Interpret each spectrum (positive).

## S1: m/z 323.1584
85.026, 7 C4H5O2+
117.031, 6 C8H5O+
128.106, 5 C7H14NO+ (C9H9NO4 lost)
145.026, 64 C9H5O2+ (C7H18N2O3 lost)
149.056, 18
177.053, 100 C10H9O3+ (C6H14N2O2 lost)
178.055, 11
265.156, 7
277.116, 6 C14H17N2O4+ (C2H6O lost)
279.135, 8
What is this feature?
Likely formula C16H22N2O5 ([M+H]+, ion C16H23N2O5+). Estimated probability 0.98. Elutes at 166 s.
Ranked candidates for C16H22N2O5 [M+H]+: Feruloyl lysine, COc1cc(C=CC(=O)NCCCCC(N)C(=O)O)ccc1O (in silico), p=12%; COc1cc(C=CC(=O)NC(CCCCN)C(=O)O)ccc1O (in silico), p=3%; other, p=85%

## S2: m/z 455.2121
114.100, 10 C5H12N3+
115.084, 5 C5H11N2O+
124.110, 23 C8H14N+
144.064, 3
145.027, 3
156.111, 5 C7H14N3O+
162.073, 5 C6H12NO4+
163.036, 100 C9H7O3+
164.041, 6
230.134, 5
233.126, 8 C13H17N2O2+
234.111, 18 C13H16NO3+
251.133, 5 C8H19N4O5+
276.132, 24 C14H18N3O3+ (C6H13NO5 lost)
277.130, 5 C18H17N2O+ (C2H14N2O7 lost)
292.152, 56 C16H22NO4+ (C4H9N3O4 lost)
293.158, 55 C14H21N4O3+ (C6H10O5 lost)
294.161, 12
317.159, 4
318.143, 3
335.168, 8
419.201, 4
455.213, 53 C20H31N4O8+ precursor
Which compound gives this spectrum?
Likely formula C20H30N4O8 ([M+H]+, ion C20H31N4O8+). Estimated probability 0.97. Elutes at 70 s.

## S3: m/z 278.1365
91.053, 5 C7H7+ (C8H13NO4 lost)
121.027, 17 C7H5O2+ (C8H15NO2 lost)
122.095, 16 C8H12N+ (C7H8O4 lost)
140.104, 100 C8H14NO+ (C7H6O3 lost)
141.108, 8
278.137, 43 C15H20NO4+ precursor
Best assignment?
Likely formula C15H19NO4 ([M+H]+, ion C15H20NO4+). Likely class: Benzene and substituted derivatives. Estimated probability 1.00. Elutes at 86 s.

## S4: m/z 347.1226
193.074, 56 C13H9N2+ (C4H10O6 lost)
194.079, 10
195.053, 10 C12H7N2O+ (C5H12O5 lost)
195.089, 41 C13H11N2+ (C4H8O6 lost)
206.082, 20
210.076, 16
211.084, 100 C13H11N2O+ (C4H8O5 lost)
212.087, 15
213.061, 11
219.089, 14 C15H11N2+ (C2H8O6 lost)
221.070, 58 C14H9N2O+ (C3H10O5 lost)
222.076, 29
223.085, 14 C14H11N2O+ (C3H8O5 lost)
235.084, 22 C15H11N2O+ (C2H8O5 lost)
237.100, 11 C15H13N2O+ (C2H6O5 lost)
239.080, 28 C14H11N2O2+ (C3H8O4 lost)
247.086, 19 C16H11N2O+ (CH8O5 lost)
265.096, 29 C16H13N2O2+ (CH6O4 lost)
275.081, 13 C17H11N2O2+ (H8O4 lost)
283.106, 70 C16H15N2O3+ (CH2O2 + H2O lost)
284.108, 10
293.090, 45 C17H13N2O3+ (3 H2O lost)
301.117, 58 C16H17N2O4+ (CH2O2 lost)
302.120, 10
311.100, 82 C17H15N2O4+ (2 H2O lost)
312.105, 10
329.112, 48 C17H17N2O5+ (H2O lost)
347.121, 17 C17H19N2O6+ precursor
What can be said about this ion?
Likely formula C17H18N2O6 ([M+H]+, ion C17H19N2O6+). Estimated probability 0.99. Elutes at 170 s.
Ranked candidates for C17H18N2O6 [M+H]+: O=C(O)c1cc2c([nH]c3ccccc32)c(C(O)CC(O)C(O)CO)n1 (in silico), p=14%; other, p=86%

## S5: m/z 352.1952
85.028, 6 C4H5O2+
86.095, 6 C5H12N+
98.096, 11 C6H12N+
127.036, 9 C6H7O3+
128.106, 7 C7H14NO+
132.098, 7
140.103, 9
143.058, 11
161.065, 15
164.105, 7 C10H14NO+ (C5H16O7 lost)
168.100, 11 C9H14NO2+ (C6H16O6 lost)
178.121, 6 C11H16NO+ (C4H14O7 lost)
190.142, 9 C9H20NO3+ (C6H10O5 lost)
194.115, 18
198.108, 6
210.110, 8
212.127, 36
230.138, 100 C11H20NO4+ (C4H10O4 lost)
231.139, 8
247.177, 6
248.143, 6
258.130, 36 C12H20NO5+ (C3H10O3 lost)
268.146, 7
276.144, 14 C12H22NO6+ (C3H8O2 lost)
295.127, 7
316.172, 48 C15H26NO6+ (2 H2O lost)
334.186, 30 C15H28NO7+ (H2O lost)
337.213, 6
Annotation?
Likely formula C15H29NO8 ([M+H]+, ion C15H30NO8+). Estimated probability 0.97. Elutes at 113 s.

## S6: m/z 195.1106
94.027, 4
94.063, 11 C6H8N+ (C4H7NO2 lost)
107.048, 5 C7H7O+ (C3H8N2O lost)
112.038, 6 C5H6NO2+ (C5H9N lost)
121.071, 9
134.082, 5
135.041, 6 C8H7O2+ (C2H8N2 lost)
135.088, 45
136.097, 97
137.100, 4
140.033, 4
148.094, 4
149.105, 100 C9H13N2+ (CH2O2 lost)
150.113, 54
151.113, 7
154.064, 3
162.075, 3
177.101, 19 C10H13N2O+ (H2O lost)
178.104, 4
195.110, 73 C10H15N2O2+ precursor
What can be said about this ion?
Likely formula C10H14N2O2 ([M+H]+, ion C10H15N2O2+). Estimated probability 0.99. Elutes at 162 s.

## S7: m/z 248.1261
91.052, 25 C7H7+ (C7H11NO3 lost)
93.068, 65 C7H9+ (C7H9NO3 lost)
110.094, 56 C7H12N+ (C7H6O3 lost)
121.026, 100 C7H5O2+ (C7H13NO lost)
122.025, 4
246.112, 6
248.125, 89 C14H18NO3+ precursor
Annotation?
Likely formula C14H17NO3 ([M+H]+, ion C14H18NO3+). Likely class: Benzene and substituted derivatives. Estimated probability 0.97. Elutes at 147 s.
Ranked candidates for C14H17NO3 [M+H]+: [(1S,5R)-8-azabicyclo[3.2.1]octan-3-yl] 4-hydroxybenzoate, O=C(OC1CC2CCC(C1)N2)c1ccc(O)cc1 (in silico), p=10%; O=C(OC1CC2CCC(C1)N2)c1cccc(O)c1 (in silico), p=5%; other, p=85%

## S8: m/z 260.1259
115.052, 5 C9H7+ (C6H11NO3 lost)
118.062, 4
131.001, 4
142.062, 24 C10H8N+ (C5H10O3 lost)
145.073, 6
148.069, 5
149.077, 4
162.087, 4
163.098, 7
170.058, 100 C11H8NO+ (C4H10O2 lost)
171.060, 12
186.090, 7 C12H12NO+ (C3H6O2 lost)
186.126, 5 C13H16N+ (C2H2O3 lost)
188.069, 21 C11H10NO2+ (C4H8O lost)
197.118, 4
198.088, 4 C13H12NO+ (C2H6O2 lost)
200.068, 8 C12H10NO2+ (C3H8O lost)
200.104, 10 C13H14NO+ (C2H4O2 lost)
201.076, 4
214.119, 45 C14H16NO+ (CH2O2 lost)
242.116, 26 C15H16NO2+ (H2O lost)
260.126, 94 C15H18NO3+ precursor
What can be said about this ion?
Likely formula C15H17NO3 ([M+H]+, ion C15H18NO3+). Estimated probability 0.75. Elutes at 113 s.

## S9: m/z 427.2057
145.026, 20 C9H5O2+
177.052, 100 C10H9O3+
178.055, 12
248.125, 4
265.144, 4
343.163, 13 C19H23N2O4+ (CH8O4 lost)
344.166, 3
Which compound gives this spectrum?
Likely formula C20H30N2O8 ([M+H]+, ion C20H31N2O8+). Estimated probability 0.95. Elutes at 126 s.
Ranked candidates for C20H30N2O8 [M+H]+: COc1cc(C=CC(=O)NCCCCNCC(=O)C(O)C(O)C(O)CO)ccc1O (in silico), p=21%; other, p=79%

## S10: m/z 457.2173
119.048, 4 C8H7O+
127.037, 5 C6H7O3+
147.042, 6 C9H7O2+
167.116, 4
175.036, 31 C10H7O3+
197.127, 4
207.063, 100 C11H11O4+
208.069, 10
373.175, 12 C20H25N2O5+ (CH8O4 lost)
374.180, 3
Which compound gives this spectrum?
Likely formula C21H32N2O9 ([M+H]+, ion C21H33N2O9+). Estimated probability 0.90. Elutes at 174 s.
Ranked candidates for C21H32N2O9 [M+H]+: COc1cc(C=CC(=O)NCCCCNCC(=O)C(O)C(O)C(O)CO)cc(OC)c1O (in silico), p=21%; other, p=79%

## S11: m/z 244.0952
79.052, 24 C6H7+ (C8H7NO3 lost)
80.057, 4
96.042, 35 C5H6NO+ (C9H8O2 lost)
103.052, 100 C8H7+ (C6H7NO3 lost)
105.068, 5 C8H9+ (C6H5NO3 lost)
107.046, 34 C7H7O+ (C7H7NO2 lost)
121.063, 5 C8H9O+ (C6H5NO2 lost)
131.048, 15 C9H7O+ (C5H7NO2 lost)
244.095, 19 C14H14NO3+ precursor
What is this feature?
The ion is C14H14NO3+. Estimated probability 0.94. Elutes at 168 s.
Ranked candidates for C14H14NO3 [M]+: 2-(3-hydroxypyridin-1-ium-1-yl)-3-phenylpropanoate, O=C(O)C(Cc1ccccc1)[n+]1cccc(O)c1, p=30%; other, p=70%

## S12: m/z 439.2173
114.100, 18 C5H12N3+
131.127, 5 C5H15N4+
144.063, 6 C6H10NO3+
147.042, 100 C9H7O2+
148.045, 12
155.128, 3
156.111, 4
162.074, 8 C6H12NO4+
188.069, 11 C11H10NO2+
217.130, 6
218.115, 10 C13H16NO2+
235.141, 8 C13H19N2O2+
260.136, 22 C14H18N3O2+ (C6H13NO5 lost)
277.163, 60 C14H21N4O2+ (C6H10O5 lost)
278.166, 10
301.164, 6
319.174, 9
343.172, 4
403.196, 5 C20H27N4O5+ (2 H2O lost)
439.217, 68 C20H31N4O7+ precursor
What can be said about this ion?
Likely formula C20H30N4O7 ([M+H]+, ion C20H31N4O7+). Estimated probability 0.98. Elutes at 59 s.
Ranked candidates for C20H30N4O7 [M+H]+: N=C(NCCCCNC(=O)C=Cc1ccc(O)cc1)NC1OC(CO)C(O)C(O)C1O (in silico), p=15%; other, p=85%

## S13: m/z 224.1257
79.054, 5 C6H7+ (C6H11NO3 lost)
91.053, 8 C7H7+ (C5H11NO3 lost)
93.068, 3
103.052, 18 C8H7+ (C4H11NO3 lost)
105.068, 28 C8H9+ (C4H9NO3 lost)
107.048, 6 C7H7O+ (C5H11NO2 lost)
115.051, 4
118.063, 18 C8H8N+ (C4H10O3 lost)
119.070, 4
120.079, 22 C8H10N+ (C4H8O3 lost)
128.059, 16
130.063, 14 C9H8N+ (C3H10O3 lost)
131.074, 7
135.026, 3
136.073, 7 C8H10NO+ (C4H8O2 lost)
143.083, 5 C11H11+ (CH7NO3 lost)
152.070, 4
158.094, 4
160.109, 100 C11H14N+ (CH2O2 + H2O lost)
161.114, 7
178.070, 3
178.121, 18 C11H16NO+ (CH2O2 lost)
180.063, 6 C9H10NO3+ (C3H8 lost)
What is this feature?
The ion is C12H18NO3+. Estimated probability 1.00. Elutes at 51 s.

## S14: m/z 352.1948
85.027, 4
86.095, 7 C5H12N+
87.030, 4
98.096, 4
127.036, 5 C6H7O3+
128.104, 9 C7H14NO+
143.055, 7
144.099, 4
156.063, 3
161.065, 11
164.102, 7
168.099, 11 C9H14NO2+ (C6H16O6 lost)
170.114, 5
190.141, 8 C9H20NO3+ (C6H10O5 lost)
194.115, 8
202.144, 3
210.111, 5
212.125, 44
213.129, 6
230.136, 100 C11H20NO4+ (C4H10O4 lost)
231.140, 10
248.148, 5 C11H22NO5+ (C4H8O3 lost)
258.131, 14 C12H20NO5+ (C3H10O3 lost)
268.153, 19 C14H22NO4+ (CH8O4 lost)
276.142, 3
316.173, 55 C15H26NO6+ (2 H2O lost)
317.177, 6
334.184, 25 C15H28NO7+ (H2O lost)
Which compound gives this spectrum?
Likely formula C15H29NO8 ([M+H]+, ion C15H30NO8+). Estimated probability 0.97. Elutes at 83 s.

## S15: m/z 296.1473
122.058, 10 C7H8NO+ (C8H14O4 lost)
132.041, 5 C8H6NO+ (C7H16O4 lost)
132.082, 9
133.048, 8 C5H9O4+ (C10H13NO lost)
134.056, 8
136.073, 14 C8H10NO+ (C7H12O4 lost)
146.060, 8 C9H8NO+ (C6H14O4 lost)
150.054, 7 C8H8NO2+ (C7H14O3 lost)
151.059, 32 C5H11O5+ (C10H11N lost)
152.065, 16
182.079, 84 C9H12NO3+ (C6H10O2 lost)
183.078, 8 C13H11O+ (C2H11NO4 lost)
191.056, 9
236.125, 35 C13H18NO3+ (C2H4O2 lost)
237.128, 8
265.128, 25
266.136, 11 C14H20NO4+ (CH2O lost)
296.148, 100 C15H22NO5+ precursor
Identity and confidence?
The ion is C15H22NO5+. Estimated probability 0.99. Elutes at 164 s.

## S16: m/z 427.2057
145.025, 24 C9H5O2+
150.088, 3
167.116, 4
177.052, 100 C10H9O3+
178.056, 12
197.128, 3
198.109, 4
216.122, 4
248.126, 4
343.162, 17 C19H23N2O4+ (CH8O4 lost)
344.166, 4
391.181, 4
425.176, 4
What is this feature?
Likely formula C20H30N2O8 ([M+H]+, ion C20H31N2O8+). Estimated probability 0.94. Elutes at 67 s.
Ranked candidates for C20H30N2O8 [M+H]+: COc1cc(C=CC(=O)NCCCCNCC(=O)C(O)C(O)C(O)CO)ccc1O (in silico), p=21%; other, p=79%

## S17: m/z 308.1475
91.054, 7 C7H7+
109.063, 5 C7H9O+ (C9H13NO4 lost)
122.095, 12 C8H12N+ (C8H10O5 lost)
140.104, 100 C8H14NO+ (C8H8O4 lost)
141.105, 5
151.036, 26 C8H7O3+ (C8H15NO2 lost)
158.059, 3
177.051, 5 C10H9O3+ (C6H13NO2 lost)
218.078, 3
288.123, 5
308.147, 54 C16H22NO5+ precursor
Which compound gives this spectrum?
Likely formula C16H21NO5 ([M+H]+, ion C16H22NO5+). Estimated probability 0.99. Elutes at 137 s.
Ranked candidates for C16H21NO5 [M+H]+: COc1ccc(C(=O)OC2CC3CC(O)C(C2)N3C)cc1O (in silico), p=9%; COc1cc(C(=O)OC2CC3CC(O)C(C2)N3C)ccc1O (in silico), p=6%; other, p=85%

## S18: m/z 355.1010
135.042, 15 C8H7O2+
145.026, 15 C9H5O2+
146.028, 3
148.111, 4
163.037, 100 C9H7O3+ (C7H12O6 lost)
164.042, 10
192.136, 6
201.099, 6
335.156, 4
336.189, 4
353.169, 6
Best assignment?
The ion is C16H19O9+. Another ion of the same compound would help confirm this. Estimated probability 0.93. Elutes at 136 s.

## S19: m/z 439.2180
114.100, 10 C5H12N3+
115.084, 4
144.064, 4
147.041, 100 C9H7O2+
148.045, 10
156.110, 3
162.074, 5 C6H12NO4+
217.130, 7 C13H17N2O+
218.115, 15 C13H16NO2+
235.141, 6 C13H19N2O2+
260.137, 19 C14H18N3O2+ (C6H13NO5 lost)
261.138, 4
277.164, 46 C14H21N4O2+ (C6H10O5 lost)
278.167, 8
301.164, 4
302.149, 3
319.175, 5
403.198, 3
439.218, 38 C20H31N4O7+ precursor
Identity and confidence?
Likely formula C20H30N4O7 ([M+H]+, ion C20H31N4O7+). Estimated probability 0.99. Elutes at 116 s.
Ranked candidates for C20H30N4O7 [M+H]+: N=C(NCCCCNC(=O)C=Cc1ccc(O)cc1)NC1OC(CO)C(O)C(O)C1O (in silico), p=15%; other, p=85%

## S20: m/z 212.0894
80.049, 11 C5H6N+ (C5H8O4 lost)
87.043, 13 C4H7O2+ (C6H7NO2 lost)
108.042, 32 C6H6NO+ (C4H8O3 lost)
118.063, 11 C8H8N+ (C2H6O4 lost)
120.079, 17 C8H10N+ (C2H4O4 lost)
132.076, 8
136.073, 100 C8H10NO+ (C2H4O3 lost)
137.077, 6
148.072, 18 C9H10NO+ (CH2O2 + H2O lost)
149.077, 7
164.069, 16 C9H10NO2+ (CH4O2 lost)
166.084, 74 C9H12NO2+ (CH2O2 lost)
167.087, 5
Identity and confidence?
Likely formula C10H13NO4 ([M+H]+, ion C10H14NO4+). Estimated probability 0.96. Elutes at 158 s.
Ranked candidates for C10H13NO4 [M+H]+: 4-[2-formyl-5-(hydroxymethyl)pyrrol-1-yl]butanoic acid, O=Cc1ccc(CO)n1CCCC(=O)O, p=33%; 2-[2-formyl-5-(hydroxymethyl)pyrrol-1-yl]butanoic acid, CCC(C(=O)O)n1c(C=O)ccc1CO, p=4%; other, p=63%

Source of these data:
Source given for the study: food metagenome
Instrument: maXis
Setting: solid material, frozen
Food category: food_source_plant
Extract: ethanol-water (19:1)
Method: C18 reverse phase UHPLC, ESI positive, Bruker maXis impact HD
Material: paprika_ground
Project: GFOP - Food - Beverage - Data set 1
